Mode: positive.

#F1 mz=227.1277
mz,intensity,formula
67.0547,63,C5H7+
79.0545,88,C6H7+
81.0702,77,C6H9+
91.0543,130,C7H7+
93.0700,73,C7H9+
95.0492,112,C6H7O+
97.0649,100,C6H9O+
107.0492,320,C7H7O+
107.0856,74,C8H11+
111.0441,95,C6H7O2+
121.1012,81,C9H13+
131.0856,159,C10H11+ (C2H8O4 lost)
145.1013,342,C11H13+ (CH6O4 lost)
149.0963,95,C10H13O+ (C2H6O3 lost)
155.0856,133,C12H11+ (H8O4 lost)
162.0914,536,
163.0950,135,
163.1119,176,C11H15O+ (CH2O2 + H2O lost)
167.0705,275,C9H11O3+ (C3H8O lost)
173.0963,342,C12H13O+ (3 H2O lost)
191.1068,999,C12H15O2+ (2 H2O lost)
209.1172,296,C12H17O3+ (H2O lost)
ID: C12H19O4+; most likely C12H18O4 as [M+H]+. No structure assigned. (p = 0.92). tR 1.8 min.

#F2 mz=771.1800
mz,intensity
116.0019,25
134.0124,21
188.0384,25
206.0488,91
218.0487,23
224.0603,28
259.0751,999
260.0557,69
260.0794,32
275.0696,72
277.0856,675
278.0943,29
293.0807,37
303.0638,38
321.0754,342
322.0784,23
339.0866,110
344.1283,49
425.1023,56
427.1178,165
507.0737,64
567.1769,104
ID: Unknown. tR 1.7 min.

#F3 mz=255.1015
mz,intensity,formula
95.0491,28,
105.0336,661,C7H5O+ benzoyl
106.0369,25,
110.0712,44,
131.0492,24,C9H7O+
137.0598,81,
166.0324,27,
177.0547,114,C10H9O3+ (C6H6 lost)
194.0726,57,
209.0962,999,C15H13O+ (CH2O2 lost)
210.0993,67,
237.1250,26,
238.1075,52,
255.1017,145,precursor
ID: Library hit: Ketoprofen; C16H14O3; [M+H]+; CC(C(=O)O)c1cccc(C(=O)c2ccccc2)c1. Stereochemistry is not determined. (Benzenoids > Benzene and substituted derivatives). tR 1.7 min.

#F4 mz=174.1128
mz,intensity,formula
57.0704,38,
69.0703,124,C5H9+
71.0859,669,C5H11+
76.0396,149,C2H6NO2+ (C6H10O lost)
81.0701,37,
85.0650,36,
86.0966,999,C5H12N+ (C3H4O3 lost)
97.0649,25,
98.0683,23,
99.0805,73,C6H11O+ (C2H5NO2 lost)
109.0649,42,C7H9O+ (CH7NO2 lost)
127.0755,33,
128.1071,447,C7H14NO+ (CH2O2 lost)
132.1020,165,C6H14NO2+ (C2H2O lost)
137.0598,26,
158.0602,24,
ID: C8H16NO3+; most likely C8H15NO3 as [M+H]+. No structure assigned. Class: Carboxylic acids and derivatives. (p = 0.97). tR 1.9 min.
Chance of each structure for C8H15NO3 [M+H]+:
- 0.07 N-acetyl-d-norleucine, CCCCC(NC(C)=O)C(=O)O
- 0.04 N-acetyl-l-leucine, CC(=O)NC(CC(C)C)C(=O)O
- 0.89 something else

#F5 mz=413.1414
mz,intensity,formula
120.0656,184,C4H10NO3+
136.0618,999,C5H6N5+ protonated adenine
137.0661,21,
162.0411,838,C6H4N5O+
281.0990,748,C10H13N6O4+
282.1015,35,
ID: N6-Threonylcarbamoyladenosine, C15H20N6O8, [M+H]+, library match (level 2). SMILES CC(O)C(NC(=O)Nc1ncnc2c1ncn2C1OC(CO)C(O)C1O)C(=O)O. Compound class: Nucleosides, nucleotides, and analogues / Purine nucleosides. tR 1.7 min.

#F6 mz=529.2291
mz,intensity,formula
83.0605,30,
84.0445,129,C4H6NO+
91.0542,86,C7H7+
101.0710,32,
129.0658,155,C5H9N2O2+
130.0499,999,C5H8NO3+
136.0757,149,C8H10NO+
147.0764,126,C5H11N2O3+
247.1076,50,C13H15N2O3+
248.0915,86,C13H14NO4+
265.1180,265,C13H17N2O4+
ID: The ion is C26H33N4O8+. Class: Carboxylic acids and derivatives. (p = 1.00). tR 1.7 min.
Chance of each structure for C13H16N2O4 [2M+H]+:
- 0.30 Phenylacetylglutamine, NC(=O)CCC(NC(=O)Cc1ccccc1)C(=O)O
- 0.70 something else

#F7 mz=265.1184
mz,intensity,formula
83.0606,41,C4H7N2+
84.0446,202,C4H6NO+
85.0286,78,
91.0543,154,C7H7+ benzyl/tropylium
101.0710,33,C4H9N2O+
102.0550,21,C4H8NO2+
129.0660,129,C5H9N2O2+
130.0500,999,C5H8NO3+
131.0536,25,
136.0758,155,C8H10NO+
147.0766,115,C5H11N2O3+
ID: Putatively Phenylacetylglutamine (C13H16N2O4, [M+H]+): O=C(Cc1ccccc1)NC(CCC(N)=O)C(=O)O. tR 1.9 min.

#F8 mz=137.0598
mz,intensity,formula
55.0184,30,C3H3O+ (C5H6O lost)
67.0546,116,C5H7+ (C3H2O2 lost)
68.9975,14,
79.0545,152,C6H7+ (C2H2O2 lost)
81.0338,19,
81.0701,590,C6H9+ (C2O2 lost)
82.0735,22,
91.0544,368,C7H7+ (CH2O2 lost)
92.0577,38,
93.0700,91,C7H9+ (CO2 lost)
94.0414,33,
95.0493,89,C6H7O+ (C2H2O lost)
95.0856,77,
105.0335,14,
109.0649,596,C7H9O+ (CO lost)
109.1014,27,
110.0683,26,
119.0492,94,C8H7O+ (H2O lost)
120.0446,69,
122.0363,140,C7H6O2+•
127.0753,21,
137.0598,999,precursor
ID: The ion is C8H9O2+. Possibly formed in the source. (p = 1.00). tR 1.9 min.

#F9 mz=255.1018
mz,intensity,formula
81.0702,25,
93.0700,20,
95.0493,35,
105.0336,654,C7H5O+
105.0699,20,
106.0369,24,
120.0809,25,
121.0650,21,
123.0555,36,
131.0490,25,C9H7O+
162.0220,21,
177.0548,115,C10H9O3+ (C6H6 lost)
194.0721,51,
209.0964,999,C15H13O+ (CH2O2 lost)
210.0994,71,
219.1362,24,
255.1011,132,precursor
ID: Tentative: Ketoprofen (C16H14O3, [M+H]+), CC(C(=O)O)c1cccc(C(=O)c2ccccc2)c1, or a close isomer. Class: Benzenoids > Benzene and substituted derivatives. tR 1.9 min.

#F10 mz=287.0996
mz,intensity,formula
85.0649,7,
123.0530,149,C4H8N2NaO+
124.0368,9,
124.0757,9,
142.1227,9,
151.0480,60,C5H8N2NaO2+
152.0320,70,C5H7NNaO3+
159.0417,21,
169.0585,62,C5H10N2NaO3+
241.0950,10,
242.0787,40,
269.0898,6,
270.0735,193,C13H13NNaO4+ (NH3 lost)
271.0767,12,
287.1000,999,precursor
ID: Neutral formula C13H16N2O4 ([M+Na]+); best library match Phenylacetylglutamine, SMILES NC(=O)CCC(NC(=O)Cc1ccccc1)C(=O)O. tR 1.6 min.

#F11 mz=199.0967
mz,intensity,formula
79.0544,146,C6H7+
85.0285,79,
91.0543,237,C7H7+
93.0699,423,C7H9+
95.0492,57,
97.0648,52,
101.1074,182,
107.0491,223,C7H7O+ (C3H8O3 lost)
107.0856,189,C8H11+ (C2H4O4 lost)
109.0648,46,C7H9O+ (C3H6O3 lost)
117.0699,319,C9H9+ (CH6O4 lost)
119.0856,55,C9H11+ (CH4O4 lost)
121.0648,151,C8H9O+ (C2H6O3 lost)
125.0960,42,C8H13O+ (C2H2O3 lost)
135.0805,999,C9H11O+ (CH2O2 + H2O lost)
140.0469,145,
145.0648,161,C10H9O+ (3 H2O lost)
153.0911,129,C9H13O2+ (CH2O2 lost)
163.0755,742,C10H11O2+ (2 H2O lost)
181.0502,42,
181.0854,120,C10H13O3+ (H2O lost)
199.0970,185,precursor
ID: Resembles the [M+H]+ spectrum of Alyxialactone (CC1C(O)CC2C(CO)C(=O)OCC12, m/z 201.1121); the precursor differs by -H2. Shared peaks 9, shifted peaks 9. Likely C10H14O4, observed as [M+H]+. Treat the relationship as a lead only. tR 1.8 min.

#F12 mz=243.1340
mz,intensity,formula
69.0702,121,C5H9+
83.0605,70,C4H7N2+
84.0445,282,C4H6NO+
86.0965,96,C5H12N+
97.0649,59,C6H9O+
101.0710,54,C4H9N2O+
114.0914,133,C6H12NO+
129.0658,212,C5H9N2O2+
130.0499,999,C5H8NO3+
131.0536,24,
132.1019,41,C6H14NO2+
147.0764,170,C5H11N2O3+ (C6H8O lost)
197.1284,96,C10H17N2O2+ (CH2O2 lost)
226.1076,31,
243.1341,31,precursor
ID: C11H19N2O4+; most likely C11H18N2O4 as [M+H]+. No structure assigned. Class: Carboxylic acids and derivatives. (p = 0.74). tR 1.8 min.

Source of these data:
Organism or sample type: Homo sapiens
Mass spectrometer: Q Exactive
Preparation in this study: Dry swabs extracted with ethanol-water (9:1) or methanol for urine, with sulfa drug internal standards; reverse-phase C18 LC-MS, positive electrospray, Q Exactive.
Clinical group: healthy
Method: C18 positive ESI, Q Exactive
Material: urine
Extract: methanol
Data set: Amerindians UrbanizationGradient
